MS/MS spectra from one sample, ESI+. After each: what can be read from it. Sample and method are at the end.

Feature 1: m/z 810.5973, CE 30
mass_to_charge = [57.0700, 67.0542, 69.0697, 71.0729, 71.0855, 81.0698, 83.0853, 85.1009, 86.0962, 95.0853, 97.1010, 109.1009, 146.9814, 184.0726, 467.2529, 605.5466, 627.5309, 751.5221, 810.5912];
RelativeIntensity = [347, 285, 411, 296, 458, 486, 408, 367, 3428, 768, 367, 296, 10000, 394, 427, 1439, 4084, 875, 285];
label = ["", "", "C5H9+", "", "C5H11+", "C6H9+", "C6H11+", "", "C5H12N+", "C7H11+", "", "", "C2H5NaO4P+", "", "C23H41NaO6P+", "C37H74NaO4+", "C39H72NaO4+ (C5H14NO4P lost)", "C41H77NaO8P+ (C3H9N lost)", "C44H86NNaO8P+ (precursor)"]
Annotation: [M+Na]+ of PC 36:1, C44H86NO8P. This ion alone may not settle the call. Observed at 1246 s.

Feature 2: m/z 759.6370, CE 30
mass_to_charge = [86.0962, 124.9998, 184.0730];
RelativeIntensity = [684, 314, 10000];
label = ["C5H12N+", "", "C5H15NO4P+"]
Annotation: Fragments are those of a sphingomyelin. Mass fits SM 38:1;O2, C43H87N2O6P, as [M+H]+. Observed at 1258 s.

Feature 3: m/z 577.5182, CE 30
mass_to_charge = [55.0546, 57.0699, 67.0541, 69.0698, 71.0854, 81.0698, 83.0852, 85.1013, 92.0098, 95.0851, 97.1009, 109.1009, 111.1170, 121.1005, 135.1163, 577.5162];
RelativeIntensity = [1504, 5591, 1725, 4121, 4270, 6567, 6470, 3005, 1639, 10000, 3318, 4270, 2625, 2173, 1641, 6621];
label = ["C4H7+", "C4H9+", "C5H7+", "C5H9+", "C5H11+", "C6H9+", "C6H11+", "C6H13+", "", "C7H11+", "C7H13+", "C8H13+", "C8H15+", "C9H13+", "C10H15+", "C37H69O4+ (precursor)"]
Annotation: Ion formula C37H69O4+; adduct and structure open. Likely class: Glycerolipids. Observed at 1217 s.

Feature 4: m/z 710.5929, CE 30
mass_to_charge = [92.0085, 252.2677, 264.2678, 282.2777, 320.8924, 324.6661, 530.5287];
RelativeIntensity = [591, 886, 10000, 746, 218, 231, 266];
label = ["", "C17H34N+", "C18H34N+", "C18H36NO+", "", "", ""]
Annotation: C42H80NO7+; most likely C42H81NO8 as [M+H-H2O]+. No structure assigned. Observed at 1217 s.

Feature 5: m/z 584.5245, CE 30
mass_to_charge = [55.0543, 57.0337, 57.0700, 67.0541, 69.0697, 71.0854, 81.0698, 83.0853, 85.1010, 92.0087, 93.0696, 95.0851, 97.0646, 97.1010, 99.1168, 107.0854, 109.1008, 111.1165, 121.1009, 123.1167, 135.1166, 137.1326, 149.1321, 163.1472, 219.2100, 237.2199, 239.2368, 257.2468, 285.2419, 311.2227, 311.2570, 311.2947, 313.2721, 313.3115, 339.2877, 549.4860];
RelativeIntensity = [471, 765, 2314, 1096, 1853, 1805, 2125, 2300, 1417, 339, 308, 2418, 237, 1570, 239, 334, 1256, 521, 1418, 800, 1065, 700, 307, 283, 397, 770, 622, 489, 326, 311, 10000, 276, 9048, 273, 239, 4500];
label = ["C4H7+", "C3H5O+", "C4H9+", "C5H7+", "C5H9+", "C5H11+", "C6H9+", "C6H11+", "C6H13+", "", "", "C7H11+", "", "C7H13+", "", "", "C8H13+", "C8H15+", "C9H13+", "C9H15+", "C10H15+", "C10H17+", "", "", "", "C16H29O+", "C16H31O+", "C16H33O2+", "", "", "C19H35O3+", "", "C19H37O3+", "", "", "C35H65O4+ (H2O + NH3 lost)"]
Annotation: Fragments are those of a diacylglycerol. Mass fits DG 16:0_16:1, C35H66O5, as [M+NH4]+. Observed at 1255 s.

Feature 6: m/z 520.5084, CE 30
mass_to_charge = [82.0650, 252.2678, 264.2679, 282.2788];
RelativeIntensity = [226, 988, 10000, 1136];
label = ["", "C17H34N+", "C18H34N+", "C18H36NO+"]
Annotation: Cer 18:1;O2/16:0, C34H67NO3, [M+H-H2O]+; ceramide by its class-specific fragments. Observed at 1208 s.

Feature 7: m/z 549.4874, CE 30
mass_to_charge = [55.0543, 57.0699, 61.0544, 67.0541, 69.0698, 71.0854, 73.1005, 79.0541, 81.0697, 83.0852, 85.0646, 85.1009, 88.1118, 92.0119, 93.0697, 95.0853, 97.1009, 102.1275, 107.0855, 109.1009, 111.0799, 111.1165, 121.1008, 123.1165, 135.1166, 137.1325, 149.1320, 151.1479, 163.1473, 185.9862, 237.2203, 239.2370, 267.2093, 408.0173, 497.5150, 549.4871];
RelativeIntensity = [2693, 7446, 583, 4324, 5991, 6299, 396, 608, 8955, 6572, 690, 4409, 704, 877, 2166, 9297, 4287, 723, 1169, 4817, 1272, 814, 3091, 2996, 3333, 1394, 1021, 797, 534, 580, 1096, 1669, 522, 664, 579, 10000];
label = ["C4H7+", "C4H9+", "", "C5H7+", "C5H9+", "C5H11+", "C5H13+", "C6H7+", "C6H9+", "C6H11+", "C5H9O+", "C6H13+", "", "", "C7H9+", "C7H11+", "C7H13+", "", "C8H11+", "C8H13+", "C7H11O+", "C8H15+", "C9H13+", "C9H15+", "C10H15+", "C10H17+", "C11H17+", "C11H19+", "C12H19+", "", "C16H29O+", "C16H31O+", "C20H27+", "", "", "C35H65O4+ (precursor)"]
Annotation: Ion formula C35H65O4+; adduct and structure open. Likely class: Glycerolipids. May be an in-source fragment of scan 5. Observed at 1255 s.

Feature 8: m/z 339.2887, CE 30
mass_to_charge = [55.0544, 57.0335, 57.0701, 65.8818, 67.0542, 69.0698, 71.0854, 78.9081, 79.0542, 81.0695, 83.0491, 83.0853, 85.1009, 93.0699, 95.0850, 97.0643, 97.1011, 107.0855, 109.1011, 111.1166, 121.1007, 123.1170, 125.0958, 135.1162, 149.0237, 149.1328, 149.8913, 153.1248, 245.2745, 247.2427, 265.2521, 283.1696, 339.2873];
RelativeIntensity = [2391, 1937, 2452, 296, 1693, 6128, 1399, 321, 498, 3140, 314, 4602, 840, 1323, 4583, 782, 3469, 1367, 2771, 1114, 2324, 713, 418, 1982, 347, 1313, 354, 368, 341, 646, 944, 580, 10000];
label = ["C4H7+", "C3H5O+", "C4H9+", "", "C5H7+", "C5H9+", "C5H11+", "", "C6H7+", "C6H9+", "C5H7O+", "C6H11+", "C6H13+", "C7H9+", "C7H11+", "C6H9O+", "C7H13+", "C8H11+", "C8H13+", "C8H15+", "C9H13+", "C9H15+", "C8H13O+", "C10H15+", "", "C11H17+ (C10H22O3 lost)", "", "", "", "", "C18H33O+ (C3H6O2 lost)", "", "C21H39O3+ (precursor)"]
Annotation: Ion formula C21H39O3+; adduct and structure open. Likely class: Glycerolipids. May be an in-source fragment. Observed at 1251 s.

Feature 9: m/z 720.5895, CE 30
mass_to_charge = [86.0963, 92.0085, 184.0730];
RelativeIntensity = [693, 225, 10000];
label = ["C5H12N+", "", "C5H15NO4P+"]
Annotation: [M+H]+ of PC O-32:0, C40H82NO7P (rule-based lipid annotation). Observed at 1238 s.

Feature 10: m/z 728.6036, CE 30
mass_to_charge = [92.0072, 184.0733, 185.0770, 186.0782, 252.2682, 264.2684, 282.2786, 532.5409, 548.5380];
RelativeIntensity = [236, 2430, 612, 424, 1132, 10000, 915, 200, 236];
label = ["", "", "", "", "C17H34N+", "C18H34N+", "C18H36NO+", "", ""]
Annotation: Level 3: HexCer 18:1;O2/18:0 | C42H81NO8 | [M+H]+. Double-bond positions are not determined. Observed at 1218 s.

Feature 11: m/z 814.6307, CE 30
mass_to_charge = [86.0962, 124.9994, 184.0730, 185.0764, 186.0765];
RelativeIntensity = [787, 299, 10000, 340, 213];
label = ["C5H12N+", "", "C5H15NO4P+", "", ""]
Annotation: [M+H]+ of PC 38:2, C46H88NO8P (rule-based lipid annotation). Observed at 1256 s.

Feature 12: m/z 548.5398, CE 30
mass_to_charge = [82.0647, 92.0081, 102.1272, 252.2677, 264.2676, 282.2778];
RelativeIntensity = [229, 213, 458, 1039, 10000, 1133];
label = ["", "", "C6H16N+", "C17H34N+", "C18H34N+", "C18H36NO+"]
Annotation: Lipid: Cer 18:1;O2/18:0 (C36H71NO3, [M+H-H2O]+). Observed at 1259 s.

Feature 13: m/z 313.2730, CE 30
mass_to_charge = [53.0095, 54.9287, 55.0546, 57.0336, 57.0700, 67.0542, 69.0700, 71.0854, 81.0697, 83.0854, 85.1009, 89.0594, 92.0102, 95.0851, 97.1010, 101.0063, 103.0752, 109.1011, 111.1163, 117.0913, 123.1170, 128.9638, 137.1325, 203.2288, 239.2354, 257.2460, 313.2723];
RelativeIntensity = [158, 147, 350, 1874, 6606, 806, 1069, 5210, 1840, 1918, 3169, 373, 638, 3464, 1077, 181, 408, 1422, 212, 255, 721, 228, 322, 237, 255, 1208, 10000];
label = ["", "", "C4H7+", "C3H5O+", "C4H9+", "C5H7+", "C5H9+", "C5H11+", "C6H9+", "C6H11+", "C6H13+", "", "", "C7H11+", "C7H13+", "", "C5H11O2+", "C8H13+", "", "", "C9H15+ (C10H22O3 lost)", "", "C10H17+ (C9H20O3 lost)", "", "", "C16H33O2+ (C3H4O lost)", "C19H37O3+ (precursor)"]
Annotation: Ion formula C19H37O3+; adduct and structure open. May be an in-source fragment. Observed at 1250 s.

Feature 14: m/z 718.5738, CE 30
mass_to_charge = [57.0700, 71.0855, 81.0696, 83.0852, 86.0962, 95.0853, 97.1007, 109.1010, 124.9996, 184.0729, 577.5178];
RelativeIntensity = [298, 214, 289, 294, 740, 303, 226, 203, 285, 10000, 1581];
label = ["", "", "", "", "C5H12N+", "", "", "", "", "C5H15NO4P+", "C37H69O4+ (C3H12NO3P lost)"]
Annotation: Level 3: PC O-32:1 | C40H80NO7P | [M+H]+. Observed at 1224 s.

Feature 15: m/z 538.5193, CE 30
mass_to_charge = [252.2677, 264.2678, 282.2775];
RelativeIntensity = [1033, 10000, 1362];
label = ["C17H34N+", "C18H34N+", "C18H36NO+"]
Annotation: Cer 18:1;O2/16:0, C34H67NO3, [M+H]+; ceramide by its class-specific fragments. Double-bond positions are not determined. Observed at 1209 s.

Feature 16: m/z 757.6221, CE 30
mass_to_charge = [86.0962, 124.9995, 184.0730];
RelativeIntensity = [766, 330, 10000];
label = ["C5H12N+", "", "C5H15NO4P+"]
Annotation: Level 3: SM 38:2;O2 | C43H85N2O6P | [M+H]+. Only the total of carbons and double bonds is known. Observed at 1212 s.

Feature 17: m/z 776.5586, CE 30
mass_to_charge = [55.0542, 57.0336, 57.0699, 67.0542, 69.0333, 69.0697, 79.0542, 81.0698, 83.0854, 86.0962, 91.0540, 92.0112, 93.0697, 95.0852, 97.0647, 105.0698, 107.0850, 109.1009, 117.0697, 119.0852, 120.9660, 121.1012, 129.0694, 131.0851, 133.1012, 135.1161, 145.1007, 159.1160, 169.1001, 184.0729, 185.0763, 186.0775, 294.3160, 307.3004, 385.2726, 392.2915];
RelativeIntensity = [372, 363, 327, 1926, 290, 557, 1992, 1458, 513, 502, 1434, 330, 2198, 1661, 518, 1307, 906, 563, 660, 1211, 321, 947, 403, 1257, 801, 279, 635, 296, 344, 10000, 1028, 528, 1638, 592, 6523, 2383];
label = ["", "", "", "C5H7+", "", "C5H9+", "C6H7+", "C6H9+", "C6H11+", "C5H12N+", "C7H7+", "", "C7H9+", "C7H11+", "C6H9O+", "C8H9+", "C8H11+", "C8H13+", "C9H9+", "C9H11+", "", "C9H13+", "C10H9+", "C10H11+", "C10H13+", "", "C11H13+", "", "", "C5H15NO4P+", "", "", "", "", "C25H37O3+", "C20H43NO4P+"]
Annotation: Ion formula C45H79NO7P+; adduct and structure open. Observed at 1233 s.

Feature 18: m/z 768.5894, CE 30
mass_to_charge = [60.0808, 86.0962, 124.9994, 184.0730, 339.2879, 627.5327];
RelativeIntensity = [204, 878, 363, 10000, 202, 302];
label = ["", "C5H12N+", "", "C5H15NO4P+", "", ""]
Annotation: Lipid: PC O-36:4 (C44H82NO7P, [M+H]+). Only the total of carbons and double bonds is known. Observed at 1214 s.

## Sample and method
Organism: Mus musculus
Acquired on: Thermo Q Exactive Orbitrap
Dose: 100 uM
Genotype: Bckdha knockout
Cobalamin: 500 nM
Material: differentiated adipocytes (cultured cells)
Treatment: iso-FA 16:0[D7] tracer
Time: 96 h
Strain: 3T3-L1
Study: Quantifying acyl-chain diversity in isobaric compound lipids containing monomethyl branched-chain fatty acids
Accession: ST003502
